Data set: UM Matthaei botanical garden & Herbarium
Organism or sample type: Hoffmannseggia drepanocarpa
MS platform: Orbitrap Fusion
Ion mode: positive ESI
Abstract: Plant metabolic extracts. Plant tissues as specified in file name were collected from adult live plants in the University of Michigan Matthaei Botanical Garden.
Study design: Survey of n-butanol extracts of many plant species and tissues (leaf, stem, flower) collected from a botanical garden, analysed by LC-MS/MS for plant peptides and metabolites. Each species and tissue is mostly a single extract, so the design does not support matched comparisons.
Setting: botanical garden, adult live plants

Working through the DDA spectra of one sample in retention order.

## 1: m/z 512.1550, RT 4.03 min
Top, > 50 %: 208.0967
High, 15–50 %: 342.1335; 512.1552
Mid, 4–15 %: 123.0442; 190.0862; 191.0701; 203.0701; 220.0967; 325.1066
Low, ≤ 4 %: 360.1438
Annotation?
Ion C26H26NO10+, likely [M+H]+ of C26H25NO10; structure open. Class: Flavonoids. Confidence 0.99.
Peaks:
  123.0442 C7H7O2+
  190.0862 C11H12NO2+
  191.0701 C11H11O3+
  203.0701 C12H11O3+
  208.0967 C11H14NO3+
  220.0967 C12H14NO3+
  325.1066 C19H17O5+
  342.1335 C19H20NO5+
  512.1552 C26H26NO10+ (precursor)

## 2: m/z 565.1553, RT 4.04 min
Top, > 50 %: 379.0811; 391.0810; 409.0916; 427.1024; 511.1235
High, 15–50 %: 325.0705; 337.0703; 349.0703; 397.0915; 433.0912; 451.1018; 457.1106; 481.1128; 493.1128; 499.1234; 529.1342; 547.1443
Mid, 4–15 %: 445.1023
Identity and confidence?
Putatively Isoschaftoside (C26H28O14, [M+H]+): O=c1cc(-c2ccc(O)cc2)oc2c(C3OC(CO)C(O)C(O)C3O)c(O)c(C3OCC(O)C(O)C3O)c(O)c12 Could also be Schaftoside (O=c1cc(-c2ccc(O)cc2)oc2c(C3OCC(O)C(O)C3O)c(O)c(C3OC(CO)C(O)C(O)C3O)c(O)c12).
Peaks:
  325.0705 C18H13O6+
  337.0703 C19H13O6+
  397.0915 C21H17O8+
  427.1024 C22H19O9+
  433.0912 C24H17O8+
  451.1018 C24H19O9+
  481.1128 C25H21O10+ loss of CH8O4
  493.1128 C26H21O10+ loss of H8O4
  499.1234 C25H23O11+ loss of CH6O3
  511.1235 C26H23O11+ loss of 3 H2O
  529.1342 C26H25O12+ loss of 2 H2O

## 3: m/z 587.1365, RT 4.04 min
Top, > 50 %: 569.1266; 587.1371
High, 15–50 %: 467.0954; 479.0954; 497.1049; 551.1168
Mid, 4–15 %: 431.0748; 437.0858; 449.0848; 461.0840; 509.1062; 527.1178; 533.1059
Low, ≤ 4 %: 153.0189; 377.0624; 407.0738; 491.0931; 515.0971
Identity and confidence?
[M+Na]+ of C26H28O14. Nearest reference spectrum Schaftoside, O=c1cc(-c2ccc(O)cc2)oc2c(C3OCC(O)C(O)C3O)c(O)c(C3OC(CO)C(O)C(O)C3O)c(O)c12; the fit is partial, so an isomer is as likely. Alternative with the same formula: Isoschaftoside (O=c1cc(-c2ccc(O)cc2)oc2c(C3OC(CO)C(O)C(O)C3O)c(O)c(C3OCC(O)C(O)C3O)c(O)c12).
Peaks:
  377.0624 C19H14NaO7+
  407.0738 C20H16NaO8+
  431.0748 C24H15O8+
  497.1049 C23H22NaO11+ loss of C3H6O3
  569.1266 C26H26NaO13+ loss of H2O
  587.1371 C26H28NaO14+ (precursor)

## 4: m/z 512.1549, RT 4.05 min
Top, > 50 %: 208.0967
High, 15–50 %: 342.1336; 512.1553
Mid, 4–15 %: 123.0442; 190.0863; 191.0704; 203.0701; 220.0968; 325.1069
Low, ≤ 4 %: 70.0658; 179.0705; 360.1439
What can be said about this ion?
Ion C26H26NO10+, likely [M+H]+ of C26H25NO10; structure open. Confidence 0.99.
Peaks:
  123.0442 C7H7O2+
  190.0863 C11H12NO2+
  191.0704 C11H11O3+
  203.0701 C12H11O3+
  208.0967 C11H14NO3+
  220.0968 C12H14NO3+
  325.1069 C19H17O5+
  342.1336 C19H20NO5+
  512.1553 C26H26NO10+ (precursor)

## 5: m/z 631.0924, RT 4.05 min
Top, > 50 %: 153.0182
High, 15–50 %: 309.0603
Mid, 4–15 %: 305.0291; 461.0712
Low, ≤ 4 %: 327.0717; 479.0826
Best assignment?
Ion formula C28H23O17+; adduct and structure open. Confidence 0.99.
Peaks:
  153.0182 C7H5O4+
  305.0291 C14H9O8+
  309.0603 C14H13O8+
  461.0712 C21H17O12+

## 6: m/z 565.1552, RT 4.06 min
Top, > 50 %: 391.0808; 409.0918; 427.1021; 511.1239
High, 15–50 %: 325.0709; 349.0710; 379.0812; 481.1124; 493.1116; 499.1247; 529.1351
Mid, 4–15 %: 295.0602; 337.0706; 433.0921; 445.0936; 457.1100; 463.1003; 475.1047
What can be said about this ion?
C26H28O14, seen as [M+H]+. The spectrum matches Isoschaftoside, O=c1cc(-c2ccc(O)cc2)oc2c(C3OC(CO)C(O)C(O)C3O)c(O)c(C3OCC(O)C(O)C3O)c(O)c12 (MSI level 2). Ambiguous: Schaftoside (O=c1cc(-c2ccc(O)cc2)oc2c(C3OCC(O)C(O)C3O)c(O)c(C3OC(CO)C(O)C(O)C3O)c(O)c12) fits too.
Peaks:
  295.0602 C17H11O5+
  325.0709 C18H13O6+
  337.0706 C19H13O6+
  427.1021 C22H19O9+
  433.0921 C24H17O8+
  445.0936 C25H17O8+
  475.1047 C26H19O9+ loss of H10O5
  481.1124 C25H21O10+ loss of CH8O4
  493.1116 C26H21O10+ loss of H8O4
  499.1247 C25H23O11+ loss of CH6O3
  511.1239 C26H23O11+ loss of 3 H2O
  529.1351 C26H25O12+ loss of 2 H2O

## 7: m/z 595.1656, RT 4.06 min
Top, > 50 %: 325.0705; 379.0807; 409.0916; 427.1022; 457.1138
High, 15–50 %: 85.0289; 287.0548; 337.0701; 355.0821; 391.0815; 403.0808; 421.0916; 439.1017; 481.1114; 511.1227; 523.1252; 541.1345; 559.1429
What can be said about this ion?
Level 2: Vicenin 2 | C27H30O15 | [M+H]+ | O=c1cc(-c2ccc(O)cc2)oc2c(C3OC(CO)C(O)C(O)C3O)c(O)c(C3OC(CO)C(O)C(O)C3O)c(O)c12.
Peaks:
  85.0289 C4H5O2+
  287.0548 C15H11O6+
  325.0705 C18H13O6+
  337.0701 C19H13O6+
  355.0821 C19H15O7+
  427.1022 C22H19O9+
  457.1138 C23H21O10+
  481.1114 C25H21O10+
  511.1227 C26H23O11+ loss of CH8O4
  523.1252 C27H23O11+ loss of H8O4
  541.1345 C27H25O12+ loss of 3 H2O
  559.1429 C27H27O13+ loss of 2 H2O

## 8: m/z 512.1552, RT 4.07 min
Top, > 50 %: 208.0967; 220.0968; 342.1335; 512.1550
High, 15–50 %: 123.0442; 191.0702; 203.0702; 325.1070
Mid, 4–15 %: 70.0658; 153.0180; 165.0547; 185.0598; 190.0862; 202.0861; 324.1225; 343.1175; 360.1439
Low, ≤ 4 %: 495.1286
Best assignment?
Ion C26H26NO10+, likely [M+H]+ of C26H25NO10; structure open. Confidence 0.98.
Peaks:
  70.0658 C4H8N+
  123.0442 C7H7O2+
  153.0180 C7H5O4+
  165.0547 C9H9O3+
  185.0598 C12H9O2+
  190.0862 C11H12NO2+
  191.0702 C11H11O3+
  202.0861 C12H12NO2+
  203.0702 C12H11O3+
  208.0967 C11H14NO3+
  220.0968 C12H14NO3+
  324.1225 C19H18NO4+
  325.1070 C19H17O5+
  342.1335 C19H20NO5+
  343.1175 C19H19O6+
  360.1439 C19H22NO6+
  512.1550 C26H26NO10+ (precursor)

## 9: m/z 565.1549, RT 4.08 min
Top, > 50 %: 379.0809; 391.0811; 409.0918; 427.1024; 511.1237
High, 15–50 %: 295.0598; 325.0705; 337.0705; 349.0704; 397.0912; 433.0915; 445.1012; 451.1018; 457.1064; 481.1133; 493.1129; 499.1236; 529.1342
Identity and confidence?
[M+H]+ of Isoschaftoside (C26H28O14); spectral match. c12oc(-c3ccc(O)cc3)cc(=O)c1c(O)c(C1OCC(O)C(O)C1O)c(O)c2C1OC(CO)C(O)C(O)C1O The spectrum does not separate it from Schaftoside (O=c1cc(-c2ccc(O)cc2)oc2c(C3OCC(O)C(O)C3O)c(O)c(C3OC(CO)C(O)C(O)C3O)c(O)c12).
Peaks:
  295.0598 C17H11O5+
  325.0705 C18H13O6+
  337.0705 C19H13O6+
  397.0912 C21H17O8+
  427.1024 C22H19O9+
  433.0915 C24H17O8+
  451.1018 C24H19O9+
  481.1133 C25H21O10+ loss of CH8O4
  493.1129 C26H21O10+ loss of H8O4
  499.1236 C25H23O11+ loss of CH6O3
  511.1237 C26H23O11+ loss of 3 H2O
  529.1342 C26H25O12+ loss of 2 H2O

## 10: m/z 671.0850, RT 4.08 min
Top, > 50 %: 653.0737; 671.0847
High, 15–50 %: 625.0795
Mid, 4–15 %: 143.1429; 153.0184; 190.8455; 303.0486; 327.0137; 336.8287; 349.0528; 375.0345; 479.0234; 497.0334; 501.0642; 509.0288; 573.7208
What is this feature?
Ion C28H24NaO18+, likely [M+Na]+ of C28H24O18; structure open. Confidence 0.95.
Peaks:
  153.0184 C7H5O4+
  303.0486 C13H12NaO7+
  349.0528 C14H14NaO9+
  501.0642 C21H18NaO13+
  625.0795 C27H22NaO16+ loss of CH2O2
  653.0737 C28H22NaO17+ loss of H2O
  671.0847 C28H24NaO18+ (precursor)

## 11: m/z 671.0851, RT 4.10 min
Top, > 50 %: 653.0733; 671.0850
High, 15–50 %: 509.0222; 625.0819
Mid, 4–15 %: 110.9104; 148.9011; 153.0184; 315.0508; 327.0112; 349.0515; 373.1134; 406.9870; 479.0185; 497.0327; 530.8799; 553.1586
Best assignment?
Ion C28H24NaO18+, likely [M+Na]+ of C28H24O18; structure open. Confidence 0.94.
Peaks:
  153.0184 C7H5O4+
  315.0508 C16H11O7+
  327.0112 C14H8NaO8+
  497.0327 C21H14NaO13+
  509.0222 C20H13O16+
  625.0819 C27H22NaO16+ loss of CH2O2
  653.0733 C28H22NaO17+ loss of H2O
  671.0850 C28H24NaO18+ (precursor)

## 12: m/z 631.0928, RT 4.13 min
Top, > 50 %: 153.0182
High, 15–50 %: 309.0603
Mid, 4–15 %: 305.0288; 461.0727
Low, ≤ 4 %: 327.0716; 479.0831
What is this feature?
Ion formula C28H23O17+; adduct and structure open. Confidence 0.99.
Peaks:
  153.0182 C7H5O4+
  305.0288 C14H9O8+
  309.0603 C14H13O8+
  461.0727 C21H17O12+
